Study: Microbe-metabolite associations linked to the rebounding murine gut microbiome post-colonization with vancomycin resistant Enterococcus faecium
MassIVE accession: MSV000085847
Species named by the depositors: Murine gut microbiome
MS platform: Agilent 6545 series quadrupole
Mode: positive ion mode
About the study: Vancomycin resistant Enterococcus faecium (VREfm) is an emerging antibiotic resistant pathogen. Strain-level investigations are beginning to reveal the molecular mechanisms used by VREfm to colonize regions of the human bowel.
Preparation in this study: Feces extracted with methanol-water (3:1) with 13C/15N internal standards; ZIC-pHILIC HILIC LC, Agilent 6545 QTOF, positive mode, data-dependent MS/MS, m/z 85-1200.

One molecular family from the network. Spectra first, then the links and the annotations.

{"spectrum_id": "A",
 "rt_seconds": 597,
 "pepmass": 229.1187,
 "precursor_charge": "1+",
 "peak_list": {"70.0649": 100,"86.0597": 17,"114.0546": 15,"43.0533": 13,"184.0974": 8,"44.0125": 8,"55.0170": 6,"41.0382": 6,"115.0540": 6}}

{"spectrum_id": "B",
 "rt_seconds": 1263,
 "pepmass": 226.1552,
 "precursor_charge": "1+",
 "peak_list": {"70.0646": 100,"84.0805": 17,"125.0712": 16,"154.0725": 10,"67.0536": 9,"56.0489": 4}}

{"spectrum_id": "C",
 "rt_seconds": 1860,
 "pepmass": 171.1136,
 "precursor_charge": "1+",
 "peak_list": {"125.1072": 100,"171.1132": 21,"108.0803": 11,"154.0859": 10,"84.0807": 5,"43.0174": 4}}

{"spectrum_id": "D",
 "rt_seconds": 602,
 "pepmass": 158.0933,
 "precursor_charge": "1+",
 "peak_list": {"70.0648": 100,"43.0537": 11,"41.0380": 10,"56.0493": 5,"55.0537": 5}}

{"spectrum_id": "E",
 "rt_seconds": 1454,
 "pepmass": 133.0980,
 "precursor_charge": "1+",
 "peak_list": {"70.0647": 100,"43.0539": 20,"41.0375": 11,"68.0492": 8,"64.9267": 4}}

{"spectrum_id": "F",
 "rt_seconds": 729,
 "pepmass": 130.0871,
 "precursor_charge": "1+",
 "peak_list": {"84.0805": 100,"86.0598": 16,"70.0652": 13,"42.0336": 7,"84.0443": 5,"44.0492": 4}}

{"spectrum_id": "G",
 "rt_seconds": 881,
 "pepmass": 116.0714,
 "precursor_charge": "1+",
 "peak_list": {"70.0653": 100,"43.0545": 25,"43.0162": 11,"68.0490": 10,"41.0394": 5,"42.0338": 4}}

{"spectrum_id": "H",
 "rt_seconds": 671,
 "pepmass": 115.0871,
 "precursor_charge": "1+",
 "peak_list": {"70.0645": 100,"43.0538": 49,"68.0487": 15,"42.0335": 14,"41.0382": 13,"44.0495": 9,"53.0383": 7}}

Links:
E = G +H3N (17.0266)
D = G +CH2N2 (42.0219)
F = G +CH2 (14.0157)
C = G +C3H5N (55.0422)
A = G +C5H7NO2 (113.0473)
E = H +H2O (18.0109)
B = D +C5H8 (68.0619)

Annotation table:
G: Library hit: Proline; C5H9NO2; [M+H]+; O=C(O)C1CCCN1.
E: Likely formula C5H12N2O2 ([M+H]+, ion C5H13N2O2+).
D: Likely formula C6H11N3O2 ([M+H]+, ion C6H12N3O2+).
F: Likely formula C6H11NO2 ([M+H]+, ion C6H12NO2+).
C: Level 3: related to the [M+H]+ ion of Levetiracetam acid, CCC(C(=O)O)N1CCCC1=O, with +HN -O (-0.9840 Da). Formula C8H14N2O2, [M+H]+. The scaffold is a hypothesis.
A: Fragments: 114.0546 C5H8NO2+, 86.0597 C4H8NO+, 70.0649 C4H8N+, 55.0170 C3H3O+, 44.0125 CH2NO+, 43.0533 C3H7+. Likely formula C10H16N2O4 ([M+H]+, ion C10H17N2O4+).
H: Assigned ions: 70.0645 C4H8N+, 43.0538 C3H7+. The ion is C5H11N2O+.
B: Likely formula C11H19N3O2 ([M+H]+, ion C11H20N3O2+). Class: Carboxylic acids and derivatives.
